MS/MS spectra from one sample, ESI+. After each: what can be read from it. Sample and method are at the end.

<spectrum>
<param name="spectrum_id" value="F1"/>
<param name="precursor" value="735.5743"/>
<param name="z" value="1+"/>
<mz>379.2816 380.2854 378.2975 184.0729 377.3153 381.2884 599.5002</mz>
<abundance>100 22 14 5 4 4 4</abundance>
<assignment>"C21H40NaO4+" "" "" "" "" "" ""</assignment>
</spectrum>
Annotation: The ion is C42H80NaO8+. Likely class: Glycerolipids. Estimated probability 0.95. Elutes at 517 s.

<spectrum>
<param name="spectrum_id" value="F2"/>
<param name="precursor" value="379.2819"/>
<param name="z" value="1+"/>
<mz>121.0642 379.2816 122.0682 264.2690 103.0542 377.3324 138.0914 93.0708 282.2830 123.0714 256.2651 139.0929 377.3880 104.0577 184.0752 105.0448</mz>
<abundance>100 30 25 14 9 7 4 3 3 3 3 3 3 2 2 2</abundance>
<assignment>"C8H9O+" "C21H40NaO4+ (precursor)" "" "" "C8H7+" "" "" "" "" "" "" "" "" "" "" ""</assignment>
</spectrum>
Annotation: Lipid MG 18:1 (C21H40O4, [M+Na]+); chains and positions are not fixed. Another ion of the same compound would help confirm this. Estimated probability 0.91. Elutes at 515 s.

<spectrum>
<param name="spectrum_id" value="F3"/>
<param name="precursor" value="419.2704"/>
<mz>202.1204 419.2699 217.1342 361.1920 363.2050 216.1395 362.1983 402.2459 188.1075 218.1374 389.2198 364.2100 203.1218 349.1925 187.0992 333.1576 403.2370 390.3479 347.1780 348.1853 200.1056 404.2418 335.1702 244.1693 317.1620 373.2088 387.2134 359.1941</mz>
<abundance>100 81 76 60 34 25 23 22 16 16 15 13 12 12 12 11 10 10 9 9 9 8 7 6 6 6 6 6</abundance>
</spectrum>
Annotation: Not annotated. Elutes at 541 s.

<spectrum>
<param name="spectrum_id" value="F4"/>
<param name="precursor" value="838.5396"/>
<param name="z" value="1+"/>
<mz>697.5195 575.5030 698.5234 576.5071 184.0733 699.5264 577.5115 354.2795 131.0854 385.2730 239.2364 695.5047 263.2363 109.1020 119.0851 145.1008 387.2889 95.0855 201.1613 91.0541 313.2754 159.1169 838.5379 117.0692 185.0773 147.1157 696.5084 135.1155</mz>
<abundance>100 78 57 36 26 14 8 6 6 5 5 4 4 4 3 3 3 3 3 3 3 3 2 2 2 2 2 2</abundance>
<assignment>"C47H69O4+" "C37H67O4+" "" "" "C5H15NO4P+" "" "" "C24H36NO+" "C10H11+" "C25H37O3+" "C16H31O+" "" "" "" "" "" "" "" "" "" "" "" "C49H77NO8P+ (precursor)" "" "" "" "" ""</assignment>
</spectrum>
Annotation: The ion is C49H77NO8P+. Likely class: Glycerophospholipids. Estimated probability 0.98. Elutes at 611 s.

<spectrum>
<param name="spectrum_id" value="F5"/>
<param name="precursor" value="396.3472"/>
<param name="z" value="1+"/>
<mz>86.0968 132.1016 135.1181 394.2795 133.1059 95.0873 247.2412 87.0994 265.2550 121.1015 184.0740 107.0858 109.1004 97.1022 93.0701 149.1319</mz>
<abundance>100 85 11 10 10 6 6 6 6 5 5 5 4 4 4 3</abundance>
<assignment>"C5H12N+" "C6H14NO2+" "" "" "" "" "C18H31+" "" "" "C9H13+" "" "C8H11+" "C8H13+" "" "C7H9+" "C11H17+"</assignment>
</spectrum>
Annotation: [M+H]+ of FA 18:1 amide of leucine, C24H45NO3; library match, given at the level the spectrum supports. Double-bond position and branching are not determined. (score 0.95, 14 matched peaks). Elutes at 539 s.

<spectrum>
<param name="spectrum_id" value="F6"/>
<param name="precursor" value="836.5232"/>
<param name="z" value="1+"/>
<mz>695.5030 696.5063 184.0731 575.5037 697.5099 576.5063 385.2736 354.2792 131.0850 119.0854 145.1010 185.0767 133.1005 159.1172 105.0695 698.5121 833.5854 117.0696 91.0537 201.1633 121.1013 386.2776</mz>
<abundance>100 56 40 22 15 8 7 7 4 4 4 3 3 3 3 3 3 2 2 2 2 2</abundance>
<assignment>"C47H67O4+" "" "C5H15NO4P+" "C37H67O4+" "" "" "C25H37O3+" "C24H36NO+" "C10H11+" "" "" "" "" "" "" "" "" "" "" "" "" ""</assignment>
</spectrum>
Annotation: The ion is C49H75NO8P+. Likely class: Glycerophospholipids. Estimated probability 0.97. Elutes at 597 s.

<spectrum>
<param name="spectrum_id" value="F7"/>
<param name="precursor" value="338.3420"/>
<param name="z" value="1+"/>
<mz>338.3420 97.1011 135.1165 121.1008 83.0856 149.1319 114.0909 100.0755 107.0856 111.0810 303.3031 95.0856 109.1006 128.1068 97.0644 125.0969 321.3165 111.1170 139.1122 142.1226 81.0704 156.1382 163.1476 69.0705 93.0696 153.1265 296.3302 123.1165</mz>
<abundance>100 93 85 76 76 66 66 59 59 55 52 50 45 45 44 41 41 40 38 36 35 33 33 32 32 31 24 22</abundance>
<assignment>"C22H44NO+ (precursor)" "C7H13+" "C10H15+" "C9H13+" "C6H11+" "C11H17+" "C6H12NO+" "C5H10NO+" "C8H11+" "C7H11O+" "" "C7H11+" "C8H13+" "C7H14NO+" "C6H9O+" "C8H13O+" "" "C8H15+" "C9H15O+" "C8H16NO+" "C6H9+" "C9H18NO+" "C12H19+" "C5H9+" "C7H9+" "C10H17O+" "C20H42N+ loss of C2H2O" "C9H15+"</assignment>
</spectrum>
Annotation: The ion is C22H44NO+. Estimated probability 1.00. Elutes at 584 s.

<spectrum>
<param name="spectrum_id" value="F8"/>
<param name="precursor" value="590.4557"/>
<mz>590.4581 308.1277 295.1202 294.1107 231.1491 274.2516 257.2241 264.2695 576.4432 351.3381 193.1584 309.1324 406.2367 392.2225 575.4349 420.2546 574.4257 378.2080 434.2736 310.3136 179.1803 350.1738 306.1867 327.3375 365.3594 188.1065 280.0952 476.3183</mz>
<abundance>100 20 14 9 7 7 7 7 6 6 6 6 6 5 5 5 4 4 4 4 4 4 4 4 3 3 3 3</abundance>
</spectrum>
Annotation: Unknown. Elutes at 664 s.

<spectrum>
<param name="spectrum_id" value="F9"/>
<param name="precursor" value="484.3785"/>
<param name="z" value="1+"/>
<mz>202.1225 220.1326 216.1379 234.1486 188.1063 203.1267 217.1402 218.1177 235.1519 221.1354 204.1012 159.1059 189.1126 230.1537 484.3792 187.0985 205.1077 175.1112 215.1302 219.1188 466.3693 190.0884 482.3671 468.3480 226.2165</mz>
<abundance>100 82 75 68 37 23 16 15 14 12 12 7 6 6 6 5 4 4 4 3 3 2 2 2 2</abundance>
<assignment>"C13H16NO+" "C13H18NO2+" "C14H18NO+" "C14H20NO2+" "C12H14NO+" "" "" "C13H16NO2+" "" "" "C12H14NO2+" "" "" "C15H20NO+" "C31H50NO3+ (precursor)" "" "" "C12H15O+" "" "" "" "" "" "" ""</assignment>
</spectrum>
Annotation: Tentative composition C31H50NO3+. Estimated probability 0.54. Elutes at 632 s.

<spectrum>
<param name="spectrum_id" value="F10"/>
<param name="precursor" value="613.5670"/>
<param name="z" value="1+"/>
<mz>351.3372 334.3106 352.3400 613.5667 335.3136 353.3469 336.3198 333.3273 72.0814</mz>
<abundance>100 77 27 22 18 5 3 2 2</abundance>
<assignment>"C22H43N2O+" "C22H40NO+" "" "C40H73N2O2+ (precursor)" "" "" "" "" ""</assignment>
</spectrum>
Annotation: Ion C40H73N2O2+, likely [M+H]+ of C40H72N2O2; structure open. Estimated probability 0.98. Elutes at 650 s.
Chance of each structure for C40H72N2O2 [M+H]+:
  0.46 CCCCCC=CCC=CCCCCCCCC(=O)NCCCCNC(=O)CCCCCCCC=CCC=CCCCCC
  0.29 CCCCCC=CCC=CCCCCCCCC(=O)NCC(C)CNC(=O)CCCCCCCC=CCC=CCCCCC
  0.25 none of these

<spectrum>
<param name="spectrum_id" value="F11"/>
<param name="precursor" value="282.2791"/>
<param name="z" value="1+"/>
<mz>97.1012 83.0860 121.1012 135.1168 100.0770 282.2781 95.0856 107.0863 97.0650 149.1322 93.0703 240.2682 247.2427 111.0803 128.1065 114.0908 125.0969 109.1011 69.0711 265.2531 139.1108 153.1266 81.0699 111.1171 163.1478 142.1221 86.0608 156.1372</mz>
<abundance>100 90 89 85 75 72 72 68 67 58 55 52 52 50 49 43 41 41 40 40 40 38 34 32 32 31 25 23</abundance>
<assignment>"C7H13+" "C6H11+" "C9H13+" "C10H15+" "" "C18H36NO+ (precursor)" "C7H11+" "C8H11+" "C6H9O+" "C11H17+" "C7H9+" "C16H34N+ loss of C2H2O" "C18H31+ loss of H2O + NH3" "C7H11O+" "C7H14NO+" "C6H12NO+" "C8H13O+" "C8H13+" "" "C18H33O+ loss of NH3" "C9H15O+" "C10H17O+" "C6H9+" "C8H15+" "" "C8H16NO+" "C4H8NO+" ""</assignment>
</spectrum>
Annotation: The ion is C18H36NO+. Likely class: Fatty Acyls. Estimated probability 1.00. Elutes at 507 s.

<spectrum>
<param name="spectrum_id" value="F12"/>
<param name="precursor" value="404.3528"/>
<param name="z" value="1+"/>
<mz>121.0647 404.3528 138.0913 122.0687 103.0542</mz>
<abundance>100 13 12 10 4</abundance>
<assignment>"C8H9O+" "C26H46NO2+ (precursor)" "C8H12NO+" "" ""</assignment>
</spectrum>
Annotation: Ion C26H46NO2+, likely [M+H]+ of C26H45NO2; structure open. Likely class: Phenols. Estimated probability 0.98. Elutes at 552 s.

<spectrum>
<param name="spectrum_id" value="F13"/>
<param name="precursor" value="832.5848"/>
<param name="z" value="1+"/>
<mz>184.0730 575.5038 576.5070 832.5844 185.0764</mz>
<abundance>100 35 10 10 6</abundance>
<assignment>"C5H15NO4P+" "C37H67O4+" "" "C48H83NO8P+ (precursor)" ""</assignment>
</spectrum>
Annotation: PC 40:7, C48H82NO8P, [M+H]+; phosphatidylcholine by its class-specific fragments. Elutes at 595 s.

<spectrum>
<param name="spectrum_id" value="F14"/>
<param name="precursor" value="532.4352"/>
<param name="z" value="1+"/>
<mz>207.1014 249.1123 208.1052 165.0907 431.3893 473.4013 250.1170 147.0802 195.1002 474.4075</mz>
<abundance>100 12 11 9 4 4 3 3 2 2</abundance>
<assignment>"C12H15O3+" "C14H17O4+" "" "C10H13O2+" "C29H51O2+" "" "" "" "" ""</assignment>
</spectrum>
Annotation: Ion C33H58NO4+, likely [M+NH4]+ of C33H54O4; structure open. Estimated probability 0.98. Elutes at 663 s.
Chance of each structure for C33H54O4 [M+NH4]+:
  0.11 C=C(CCCC(C)CCCC(C)CCCC(C)C)CCc1c(C)c(OC(C)=O)c(C)c(C)c1OC(C)=O (in silico)
  0.06 CCCCCCCCCCCCCCCCC(C)=CCc1c(C)c(OC(C)=O)c(C)c(C)c1OC(C)=O
  0.83 none of these

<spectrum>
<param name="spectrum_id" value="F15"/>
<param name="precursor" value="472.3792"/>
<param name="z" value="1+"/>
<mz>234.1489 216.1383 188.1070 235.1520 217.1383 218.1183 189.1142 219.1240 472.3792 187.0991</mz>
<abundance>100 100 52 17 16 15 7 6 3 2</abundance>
<assignment>"C14H20NO2+" "C14H18NO+" "C12H14NO+" "" "" "C13H16NO2+" "" "" "C30H50NO3+ (precursor)" ""</assignment>
</spectrum>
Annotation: Tentative composition C30H50NO3+. Estimated probability 0.70. Elutes at 641 s.

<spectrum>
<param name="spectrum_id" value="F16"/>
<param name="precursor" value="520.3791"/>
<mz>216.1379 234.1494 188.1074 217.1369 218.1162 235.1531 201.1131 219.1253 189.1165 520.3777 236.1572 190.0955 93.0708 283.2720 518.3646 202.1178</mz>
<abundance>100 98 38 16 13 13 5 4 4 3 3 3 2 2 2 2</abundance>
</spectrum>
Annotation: Not annotated. Elutes at 612 s.

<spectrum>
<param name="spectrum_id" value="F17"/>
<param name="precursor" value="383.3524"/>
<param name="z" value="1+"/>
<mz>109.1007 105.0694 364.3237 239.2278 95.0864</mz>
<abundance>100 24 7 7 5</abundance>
<assignment>"C8H13+" "C8H9+" "" "" "C7H11+"</assignment>
</spectrum>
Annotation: The ion is C24H47O3+. Estimated probability 0.95. Elutes at 550 s.
Chance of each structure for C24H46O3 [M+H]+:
  0.10 [(6S)-6-hydroxy-3-methylhenicos-3-enyl] acetate, CCCCCCCCCCCCCCCC(O)CC=C(C)CCOC(C)=O
  0.06 4-(oxolan-2-yl)butan-2-yl hexadecanoate, CCCCCCCCCCCCCCCC(=O)OC(C)CCC1CCCO1
  0.06 CCCCCCCCCCCCCCCC(=O)OC(C)C1CCC(O)CC1 (in silico)
  0.78 none of these

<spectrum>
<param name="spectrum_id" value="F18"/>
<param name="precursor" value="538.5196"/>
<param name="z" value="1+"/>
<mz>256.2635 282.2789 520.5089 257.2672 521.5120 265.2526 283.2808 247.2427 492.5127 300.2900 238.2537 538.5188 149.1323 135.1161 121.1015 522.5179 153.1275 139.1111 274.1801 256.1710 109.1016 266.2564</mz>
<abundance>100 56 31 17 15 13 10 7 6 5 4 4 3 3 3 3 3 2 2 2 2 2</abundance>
<assignment>"C16H34NO+" "C18H36NO+" "C34H66NO2+ loss of H2O" "" "" "C18H33O+" "" "C18H31+" "C33H66NO+ loss of CH2O2" "C18H38NO2+" "C16H32N+" "C34H68NO3+ (precursor)" "" "" "" "" "" "" "" "" "" ""</assignment>
</spectrum>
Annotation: Ion C34H68NO3+, likely [M+H]+ of C34H67NO3; structure open. Estimated probability 0.98. Elutes at 645 s.

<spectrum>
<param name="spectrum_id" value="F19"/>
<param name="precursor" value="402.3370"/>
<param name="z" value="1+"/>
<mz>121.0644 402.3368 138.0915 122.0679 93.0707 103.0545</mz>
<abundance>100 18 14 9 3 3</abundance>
<assignment>"C8H9O+" "C26H44NO2+ (precursor)" "C8H12NO+" "" "" ""</assignment>
</spectrum>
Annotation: Ion C26H44NO2+, likely [M+H]+ of C26H43NO2; structure open. Likely class: Phenols. Estimated probability 0.93. Elutes at 524 s.

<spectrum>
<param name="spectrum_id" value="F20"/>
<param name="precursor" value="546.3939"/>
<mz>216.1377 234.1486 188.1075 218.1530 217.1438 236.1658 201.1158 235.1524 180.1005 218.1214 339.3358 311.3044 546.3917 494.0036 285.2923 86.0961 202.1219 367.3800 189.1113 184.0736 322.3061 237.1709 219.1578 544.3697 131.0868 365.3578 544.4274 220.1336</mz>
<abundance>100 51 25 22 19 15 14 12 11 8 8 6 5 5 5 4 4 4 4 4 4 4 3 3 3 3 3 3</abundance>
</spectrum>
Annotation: Not annotated. Elutes at 614 s.

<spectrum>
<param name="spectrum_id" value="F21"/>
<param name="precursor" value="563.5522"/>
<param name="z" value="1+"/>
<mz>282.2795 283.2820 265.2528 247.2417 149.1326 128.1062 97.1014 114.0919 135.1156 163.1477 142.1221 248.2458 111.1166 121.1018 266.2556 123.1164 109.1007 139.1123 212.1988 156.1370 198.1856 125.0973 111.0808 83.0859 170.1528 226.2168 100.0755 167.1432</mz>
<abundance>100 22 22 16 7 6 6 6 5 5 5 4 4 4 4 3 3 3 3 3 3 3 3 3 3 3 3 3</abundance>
<assignment>"C18H36NO+" "" "C18H33O+" "C18H31+" "C11H17+" "C7H14NO+" "C7H13+" "C6H12NO+" "" "C12H19+" "C8H16NO+" "" "C8H15+" "" "" "" "" "" "" "" "" "" "" "" "" "" "" ""</assignment>
</spectrum>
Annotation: The ion is C36H71N2O2+. Estimated probability 1.00. Elutes at 509 s.

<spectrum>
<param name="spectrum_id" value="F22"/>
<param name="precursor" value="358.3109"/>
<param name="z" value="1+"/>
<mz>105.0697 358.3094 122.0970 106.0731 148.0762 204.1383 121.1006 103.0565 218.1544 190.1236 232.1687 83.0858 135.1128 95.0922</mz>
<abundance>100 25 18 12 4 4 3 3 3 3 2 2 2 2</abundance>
<assignment>"C8H9+" "C24H40NO+ (precursor)" "C8H12N+" "" "" "" "" "" "" "" "" "" "" ""</assignment>
</spectrum>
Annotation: Ion C24H40NO+, likely [M+H]+ of C24H39NO; structure open. Estimated probability 0.94. Elutes at 537 s.

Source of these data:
Source given for the study: food metagenome
MS platform: maXis
This injection: extract: ethanol-water (19:1); method: C18 reverse phase UHPLC, ESI positive, Bruker maXis impact HD; setting: solid material, frozen; material: Fish_based_zoo; food category: food_source_complex
Study: GFOP - Food - Beverage - Data set 1
